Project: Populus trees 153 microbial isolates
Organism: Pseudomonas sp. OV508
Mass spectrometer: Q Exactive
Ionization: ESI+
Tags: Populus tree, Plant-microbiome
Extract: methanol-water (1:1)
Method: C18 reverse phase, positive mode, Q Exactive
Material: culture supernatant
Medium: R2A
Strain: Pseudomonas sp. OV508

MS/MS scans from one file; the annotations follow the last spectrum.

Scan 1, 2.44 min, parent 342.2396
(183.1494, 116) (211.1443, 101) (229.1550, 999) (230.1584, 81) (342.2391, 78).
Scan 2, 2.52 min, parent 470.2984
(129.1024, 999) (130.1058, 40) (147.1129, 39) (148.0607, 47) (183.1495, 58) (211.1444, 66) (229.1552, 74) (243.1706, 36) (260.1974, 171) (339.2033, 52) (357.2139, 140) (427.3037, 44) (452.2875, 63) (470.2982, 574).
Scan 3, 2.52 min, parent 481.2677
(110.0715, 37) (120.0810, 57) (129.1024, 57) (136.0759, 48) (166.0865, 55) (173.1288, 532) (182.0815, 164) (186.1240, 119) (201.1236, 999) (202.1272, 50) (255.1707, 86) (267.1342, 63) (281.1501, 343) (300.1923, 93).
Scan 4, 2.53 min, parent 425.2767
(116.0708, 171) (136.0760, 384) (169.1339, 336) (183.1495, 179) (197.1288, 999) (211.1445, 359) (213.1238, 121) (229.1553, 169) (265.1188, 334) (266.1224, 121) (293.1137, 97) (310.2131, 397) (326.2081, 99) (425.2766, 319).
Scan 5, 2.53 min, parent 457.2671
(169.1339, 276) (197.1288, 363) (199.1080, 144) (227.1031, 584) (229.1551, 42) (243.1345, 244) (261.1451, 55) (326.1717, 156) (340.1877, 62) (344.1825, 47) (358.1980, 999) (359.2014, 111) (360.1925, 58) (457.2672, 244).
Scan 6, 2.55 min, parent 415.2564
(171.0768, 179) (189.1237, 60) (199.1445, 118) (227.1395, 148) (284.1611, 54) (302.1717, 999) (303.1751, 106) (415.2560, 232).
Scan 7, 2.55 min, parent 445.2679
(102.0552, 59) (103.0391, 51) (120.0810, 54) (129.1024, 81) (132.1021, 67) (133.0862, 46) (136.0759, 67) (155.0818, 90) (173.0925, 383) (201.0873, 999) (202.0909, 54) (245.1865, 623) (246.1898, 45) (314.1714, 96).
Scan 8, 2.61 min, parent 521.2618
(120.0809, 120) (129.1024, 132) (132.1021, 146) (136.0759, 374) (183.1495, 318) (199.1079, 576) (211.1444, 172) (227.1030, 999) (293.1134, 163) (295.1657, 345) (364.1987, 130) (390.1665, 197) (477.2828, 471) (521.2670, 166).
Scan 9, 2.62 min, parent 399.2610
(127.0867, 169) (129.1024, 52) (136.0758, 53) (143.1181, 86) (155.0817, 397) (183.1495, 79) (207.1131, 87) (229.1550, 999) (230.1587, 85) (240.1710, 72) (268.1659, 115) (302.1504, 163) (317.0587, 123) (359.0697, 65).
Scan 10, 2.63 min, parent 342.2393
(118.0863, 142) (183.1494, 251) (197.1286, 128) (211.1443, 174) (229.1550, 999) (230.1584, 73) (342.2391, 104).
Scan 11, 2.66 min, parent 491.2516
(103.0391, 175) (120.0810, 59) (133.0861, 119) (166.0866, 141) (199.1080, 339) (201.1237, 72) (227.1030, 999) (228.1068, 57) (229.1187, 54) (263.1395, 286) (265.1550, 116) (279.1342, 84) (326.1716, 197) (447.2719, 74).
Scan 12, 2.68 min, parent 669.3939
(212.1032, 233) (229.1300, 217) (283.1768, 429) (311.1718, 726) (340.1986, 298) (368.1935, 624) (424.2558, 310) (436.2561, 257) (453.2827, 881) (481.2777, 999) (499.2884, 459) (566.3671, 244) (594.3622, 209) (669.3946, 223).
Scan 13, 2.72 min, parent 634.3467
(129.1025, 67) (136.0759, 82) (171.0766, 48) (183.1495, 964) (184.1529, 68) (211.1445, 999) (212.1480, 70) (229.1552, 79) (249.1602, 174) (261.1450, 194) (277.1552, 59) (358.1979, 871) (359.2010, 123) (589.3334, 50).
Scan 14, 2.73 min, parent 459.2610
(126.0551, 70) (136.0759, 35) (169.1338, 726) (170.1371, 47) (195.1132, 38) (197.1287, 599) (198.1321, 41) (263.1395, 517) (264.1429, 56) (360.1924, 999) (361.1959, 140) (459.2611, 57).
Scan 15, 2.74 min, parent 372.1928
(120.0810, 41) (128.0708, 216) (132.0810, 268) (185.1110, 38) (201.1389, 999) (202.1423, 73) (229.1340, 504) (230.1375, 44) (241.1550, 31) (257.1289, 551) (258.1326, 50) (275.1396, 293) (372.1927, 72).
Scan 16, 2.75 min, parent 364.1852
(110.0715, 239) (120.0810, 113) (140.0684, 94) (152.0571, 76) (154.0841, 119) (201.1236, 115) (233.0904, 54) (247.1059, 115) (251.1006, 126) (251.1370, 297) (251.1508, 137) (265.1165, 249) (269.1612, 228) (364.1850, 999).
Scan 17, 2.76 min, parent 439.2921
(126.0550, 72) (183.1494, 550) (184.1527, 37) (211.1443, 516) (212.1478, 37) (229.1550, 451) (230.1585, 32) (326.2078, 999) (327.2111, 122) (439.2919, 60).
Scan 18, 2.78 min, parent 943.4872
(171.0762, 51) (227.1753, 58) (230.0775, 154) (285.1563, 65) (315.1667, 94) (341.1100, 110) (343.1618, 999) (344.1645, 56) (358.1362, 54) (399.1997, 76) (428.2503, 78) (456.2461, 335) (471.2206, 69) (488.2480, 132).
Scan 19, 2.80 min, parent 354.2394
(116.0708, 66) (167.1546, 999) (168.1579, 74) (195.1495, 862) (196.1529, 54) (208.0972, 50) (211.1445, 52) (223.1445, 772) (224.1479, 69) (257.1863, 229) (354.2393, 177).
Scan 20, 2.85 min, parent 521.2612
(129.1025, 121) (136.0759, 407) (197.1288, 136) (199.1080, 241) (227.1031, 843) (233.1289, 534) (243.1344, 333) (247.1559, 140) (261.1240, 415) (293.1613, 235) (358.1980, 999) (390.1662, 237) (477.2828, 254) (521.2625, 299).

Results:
1 (342.2396): diprotin A, CCC(C)C(N)C(=O)N1CCCC1C(=O)NC(C(=O)O)C(C)CC or a close isomer (C17H31N3O4, [M+H]+).
Chance of each structure for C17H31N3O4 [M+H]+: diprotin A, CCC(C)C(N)C(=O)N1CCCC1C(=O)NC(C(=O)O)C(C)CC 40%; Ile-Pro-Leu, CCC(C)C(N)C(=O)N1CCCC1C(=O)NC(CC(C)C)C(=O)O 6%; Leu-Pro-Ile, CCC(C)C(NC(=O)C1CCCN1C(=O)C(N)CC(C)C)C(=O)O 5%; something else 49%
2 (470.2984): Assigned ions: 452.2875 C22H38N5O5+, 357.2139 C16H29N4O5+, 260.1974 C12H26N3O3+, 229.1552 C11H21N2O3+, 211.1444 C11H19N2O2+, 183.1495 C10H19N2O+. Composition C22H40N5O6+; not identified further. Confidence 0.91.
3 (481.2677): Likely formula C23H36N4O7 ([M+H]+, ion C23H37N4O7+). Likely class: Polypeptides.
Chance of each structure for C23H36N4O7 [M+H]+: CCC(C)C(NC(=O)C(N)CO)C(=O)NC(C(=O)NC(Cc1ccc(O)cc1)C(=O)O)C(C)C (in silico) 6%; CC(C)CC(NC(=O)C(N)CO)C(=O)NC(C(=O)NC(Cc1ccc(O)cc1)C(=O)O)C(C)C (in silico) 4%; something else 90%
4 (425.2767): Likely formula C21H36N4O5 ([M+H]+, ion C21H37N4O5+). Likely class: Polypeptides.
5 (457.2671): Likely formula C21H36N4O7 ([M+H]+, ion C21H37N4O7+).
6 (415.2564): Fragments: 302.1717 C13H24N3O5+, 227.1395 C11H19N2O3+, 171.0768 C7H11N2O3+. Likely formula C19H34N4O6 ([M+H]+, ion C19H35N4O6+). Likely class: Carboxylic acids and derivatives. Confidence 0.97.
7 (445.2679): Fragments: 314.1714 C14H24N3O5+, 245.1865 C12H25N2O3+, 201.0873 C8H13N2O4+, 173.0925 C7H13N2O3+, 155.0818 C7H11N2O2+, 136.0759 C8H10NO+. Likely formula C20H36N4O7 ([M+H]+, ion C20H37N4O7+). Likely class: Polypeptides. Confidence 0.99.
8 (521.2618): Likely formula C25H36N4O8 ([M+H]+, ion C25H37N4O8+).
9 (399.2610): Likely formula C19H34N4O5 ([M+H]+, ion C19H35N4O5+). Likely class: Polypeptides.
10 (342.2393): Formula C17H31N3O4, ion [M+H]+. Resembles diprotin A (CCC(C)C(N)C(=O)N1CCCC1C(=O)NC(C(=O)O)C(C)CC) but not peak for peak; possibly an isomer. (Organic acids and derivatives / Carboxylic acids and derivatives)
11 (491.2516): Main product ions: 263.1395 C14H19N2O3+, 227.1030 C10H15N2O4+, 199.1080 C9H15N2O3+. Likely formula C24H34N4O7 ([M+H]+, ion C24H35N4O7+). Confidence 0.96.
Chance of each structure for C24H34N4O7 [M+H]+: CC(C)C(NC(=O)C(CCC(=O)O)NC(=O)C1CCCN1)C(=O)NC(Cc1ccccc1)C(=O)O (in silico) 13%; something else 87%
12 (669.3939): Fragments: 481.2777 C22H37N6O6+, 368.1935 C16H26N5O5+. Likely formula C30H52N8O9 ([M+H]+, ion C30H53N8O9+). Likely class: Polypeptides. Confidence 0.90.
13 (634.3467): Assigned ions: 358.1979 C16H28N3O6+, 211.1445 C11H19N2O2+, 183.1495 C10H19N2O+. Likely formula C31H47N5O9 ([M+H]+, ion C31H48N5O9+). Likely class: Polypeptides. Confidence 0.96.
14 (459.2610): Likely formula C24H34N4O5 ([M+H]+, ion C24H35N4O5+). Likely class: Polypeptides.
Chance of each structure for C24H34N4O5 [M+H]+: CC(C)C(N)C(=O)N1CCCC1C(=O)N1CCCC1C(=O)NC(Cc1ccccc1)C(=O)O (in silico) 23%; something else 77%
15 (372.1928): Main product ions: 257.1289 C15H17N2O2+, 201.1389 C13H17N2+. Likely formula C20H25N3O4 ([M+H]+, ion C20H26N3O4+). Likely class: Carboxylic acids and derivatives. Confidence 0.98.
16 (364.1852): Likely formula C16H27N3O5 ([M+Na]+, ion C16H27N3NaO5+).
17 (439.2921): Main product ions: 326.2078 C16H28N3O4+, 229.1550 C11H21N2O3+, 211.1443 C11H19N2O2+, 183.1494 C10H19N2O+. Likely formula C22H38N4O5 ([M+H]+, ion C22H39N4O5+). Likely class: Polypeptides. Confidence 1.00.
Chance of each structure for C22H38N4O5 [M+H]+: CC(C)CC(N)C(=O)N1CCCC1C(=O)N1CCCC1C(=O)NC(CC(C)C)C(=O)O 9%; CCC(C)C(N)C(=O)N1CCCC1C(=O)N1CCCC1C(=O)NC(CC(C)C)C(=O)O (in silico) 7%; CCC(C)C(NC(=O)C1CCCN1C(=O)C1CCCN1C(=O)C(N)CC(C)C)C(=O)O (in silico) 4%; CCC(C)C(N)C(=O)N1CCCC1C(=O)N1CCCC1C(=O)NC(C(=O)O)C(C)CC (in silico) 4%; something else 76%
18 (943.4872): Unassigned.
19 (354.2394): Likely formula C18H31N3O4 ([M+H]+, ion C18H32N3O4+). Likely class: Carboxylic acids and derivatives. Confidence 0.92.
20 (521.2612): Assigned ions: 358.1980 C16H28N3O6+, 261.1240 C14H17N2O3+, 233.1289 C13H17N2O2+, 227.1031 C10H15N2O4+. Likely formula C25H36N4O8 ([M+H]+, ion C25H37N4O8+). Confidence 0.99.
